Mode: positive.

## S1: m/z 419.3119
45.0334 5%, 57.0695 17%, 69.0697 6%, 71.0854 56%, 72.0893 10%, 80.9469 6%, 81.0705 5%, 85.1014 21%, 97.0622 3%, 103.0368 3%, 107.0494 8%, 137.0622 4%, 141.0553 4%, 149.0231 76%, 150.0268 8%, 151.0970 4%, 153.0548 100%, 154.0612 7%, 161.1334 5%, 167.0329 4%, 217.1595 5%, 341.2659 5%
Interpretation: Ion C26H43O4+, likely [M+H]+ of C26H42O4; structure open. Class: Benzene and substituted derivatives. Retention 11.6 min.
Possible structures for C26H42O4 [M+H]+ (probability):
  Diisononyl phthalate, CC(C)CCCCCCOC(=O)c1ccccc1C(=O)OCCCCCCC(C)C (17%)
  Dinonyl phthalate, CCCCCCCCCOC(=O)c1ccccc1C(=O)OCCCCCCCCC (4%)
  Octyl decyl phthalate, CCCCCCCCCCOC(=O)c1ccccc1C(=O)OCCCCCCCC (4%)
  not listed (75%)
Peak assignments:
  217.1595 C15H21O+
  153.0548 C8H9O3+
  151.0970 C6H15O4+
  149.0231 C8H5O3+
  141.0553 C7H9O3+
  107.0494 C7H7O+
  85.1014 C6H13+
  81.0705 C6H9+
  71.0854 C5H11+
  69.0697 C5H9+
  57.0695 C4H9+
  45.0334 C2H5O+

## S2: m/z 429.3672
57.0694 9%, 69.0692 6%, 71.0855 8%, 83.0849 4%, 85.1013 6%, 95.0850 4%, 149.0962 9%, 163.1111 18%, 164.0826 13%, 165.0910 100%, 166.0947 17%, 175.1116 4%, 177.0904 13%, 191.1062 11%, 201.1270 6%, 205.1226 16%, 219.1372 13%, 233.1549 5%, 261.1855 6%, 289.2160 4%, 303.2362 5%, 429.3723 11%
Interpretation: Ion formula C29H49O2+; adduct and structure open. Class: Prenol lipids. Retention 12.0 min.
Possible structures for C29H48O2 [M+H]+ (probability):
  Cc1c(C)c2c(c(C)c1O)CCC(C)(C=CCC(C)CCCC(C)CCCC(C)C)O2 (26%)
  not listed (74%)
Peak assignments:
  429.3723 C29H49O2+ (precursor)
  289.2160 C19H29O2+ (loss of C10H20)
  261.1855 C17H25O2+ (loss of C12H24)
  219.1372 C14H19O2+
  205.1226 C13H17O2+
  201.1270 C14H17O+
  191.1062 C12H15O2+
  177.0904 C11H13O2+
  165.0910 C10H13O2+
  164.0826 C10H12O2+•
  163.1111 C11H15O+
  149.0962 C10H13O+
  95.0850 C7H11+
  85.1013 C6H13+
  71.0855 C5H11+
  69.0692 C5H9+
  57.0694 C4H9+

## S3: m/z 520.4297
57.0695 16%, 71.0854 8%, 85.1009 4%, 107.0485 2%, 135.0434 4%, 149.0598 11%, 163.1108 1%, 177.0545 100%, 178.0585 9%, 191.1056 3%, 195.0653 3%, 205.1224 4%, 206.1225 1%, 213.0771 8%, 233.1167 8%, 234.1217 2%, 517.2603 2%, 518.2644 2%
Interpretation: Ion C32H58NO4+, likely [M+NH4]+ of C32H54O4; structure open. Retention 12.1 min.
Peak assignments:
  233.1167 C14H17O3+
  177.0545 C10H9O3+
  149.0598 C9H9O2+
  71.0854 C5H11+
  57.0695 C4H9+

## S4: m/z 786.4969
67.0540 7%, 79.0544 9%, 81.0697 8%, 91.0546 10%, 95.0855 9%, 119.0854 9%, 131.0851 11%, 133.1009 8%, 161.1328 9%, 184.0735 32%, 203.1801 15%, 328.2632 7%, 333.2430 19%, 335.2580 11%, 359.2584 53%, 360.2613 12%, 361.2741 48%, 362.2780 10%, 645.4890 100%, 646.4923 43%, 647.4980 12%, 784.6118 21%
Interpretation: Ion formula C45H73NO8P+; adduct and structure open. Class: Glycerophospholipids. Retention 11.4 min.
Peak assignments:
  645.4890 C43H65O4+ (loss of C2H8NO4P)
  361.2741 C23H37O3+
  359.2584 C23H35O3+
  335.2580 C21H35O3+
  333.2430 C21H33O3+
  328.2632 C22H34NO+
  203.1801 C15H23+
  184.0735 C5H15NO4P+
  161.1328 C12H17+
  133.1009 C10H13+
  131.0851 C10H11+
  119.0854 C9H11+
  95.0855 C7H11+
  91.0546 C7H7+
  81.0697 C6H9+
  79.0544 C6H7+
  67.0540 C5H7+

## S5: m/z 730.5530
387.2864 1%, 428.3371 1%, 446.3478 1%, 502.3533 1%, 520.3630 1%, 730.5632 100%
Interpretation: Ion formula probably C44H76NO7+. Retention 10.4 min.
Peak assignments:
  730.5632 C44H76NO7+ (precursor)
  520.3630 C30H50NO6+
  502.3533 C30H48NO5+
  446.3478 C24H48NO6+
  428.3371 C24H46NO5+

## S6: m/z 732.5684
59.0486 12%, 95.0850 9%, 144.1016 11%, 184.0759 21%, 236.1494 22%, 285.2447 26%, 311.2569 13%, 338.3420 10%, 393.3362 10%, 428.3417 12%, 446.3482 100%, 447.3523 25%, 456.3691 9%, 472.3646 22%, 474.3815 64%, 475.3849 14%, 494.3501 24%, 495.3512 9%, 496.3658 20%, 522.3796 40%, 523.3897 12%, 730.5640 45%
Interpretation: Level 3: DGTS 34:4 | C44H77NO7 | [M+H]+. Retention 11.6 min.
Peak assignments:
  522.3796 C30H52NO6+
  496.3658 C28H50NO6+
  494.3501 C28H48NO6+
  472.3646 C26H50NO6+
  456.3691 C26H50NO5+
  446.3482 C24H48NO6+
  393.3362 C25H45O3+
  338.3420 C22H44NO+
  311.2569 C19H35O3+
  285.2447 C20H31N+•
  236.1494 C10H22NO5+
  144.1016 C7H14NO2+
  95.0850 C7H11+
  59.0486 C3H7O+

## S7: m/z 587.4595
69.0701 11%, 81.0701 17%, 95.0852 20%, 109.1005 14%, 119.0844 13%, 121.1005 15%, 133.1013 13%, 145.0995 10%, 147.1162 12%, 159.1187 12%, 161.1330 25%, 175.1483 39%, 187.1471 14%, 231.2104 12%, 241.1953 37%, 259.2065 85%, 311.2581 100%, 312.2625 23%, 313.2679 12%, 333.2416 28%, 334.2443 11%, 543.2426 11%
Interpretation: Ion formula probably C37H63O5+. Retention 11.4 min.
Peak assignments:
  333.2416 C21H33O3+
  311.2581 C19H35O3+
  259.2065 C18H27O+
  241.1953 C18H25+
  231.2104 C17H27+
  187.1471 C14H19+
  175.1483 C13H19+
  161.1330 C12H17+
  147.1162 C11H15+
  133.1013 C10H13+
  121.1005 C9H13+
  119.0844 C9H11+
  109.1005 C8H13+
  95.0852 C7H11+
  81.0701 C6H9+
  69.0701 C5H9+

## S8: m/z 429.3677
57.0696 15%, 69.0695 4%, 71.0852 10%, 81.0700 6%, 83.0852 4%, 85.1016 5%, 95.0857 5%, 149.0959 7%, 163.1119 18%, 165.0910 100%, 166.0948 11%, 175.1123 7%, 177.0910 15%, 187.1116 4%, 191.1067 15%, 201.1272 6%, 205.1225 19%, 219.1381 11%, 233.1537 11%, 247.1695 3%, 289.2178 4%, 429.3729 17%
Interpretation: Ion formula C29H49O2+; adduct and structure open. Class: Prenol lipids. Retention 11.6 min.
Possible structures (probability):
  Cc1c(C)c2c(c(C)c1O)C=CC(C)(CCCC(C)CCCC(C)CCCC(C)C)O2 as [M+H]+ (12%)
  Tocopherylquinone, CC1=C(C)C(=O)C(CCC(C)(O)CCCC(C)CCCC(C)CCCC(C)C)=C(C)C1=O as [M+H-H2O]+ (9%)
  Cc1c(C)c2c(c(C)c1O)CCC(C)(CCCC(C)CCCC(C)CCCC(C)(C)O)O2 as [M+H-H2O]+ (4%)
  13-hydroxy-alpha-tocopherol, Cc1c(C)c2c(c(C)c1O)CCC(C)(CCCC(C)CCCC(C)CCCC(C)CO)O2 as [M+H-H2O]+ (3%)
  not listed (72%)
Peak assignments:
  429.3729 C29H49O2+ (precursor)
  233.1537 C15H21O2+ (loss of C14H28)
  219.1381 C14H19O2+
  205.1225 C13H17O2+
  201.1272 C14H17O+
  191.1067 C12H15O2+
  177.0910 C11H13O2+
  175.1123 C12H15O+
  165.0910 C10H13O2+
  163.1119 C11H15O+
  149.0959 C10H13O+
  95.0857 C7H11+
  85.1016 C6H13+
  81.0700 C6H9+
  71.0852 C5H11+
  57.0696 C4H9+

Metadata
Organism or sample type: Taonia atomaria
MS platform: LCMS q-Tof
Preparation in this study: Fronds dipped 5 s in methanol; UHPLC (Kinetex phenylhexyl) with Bruker QToF Impact II, positive ESI; XCMS processing.
Material: algal surface extract
Extract: methanol, 5 s dip
Title: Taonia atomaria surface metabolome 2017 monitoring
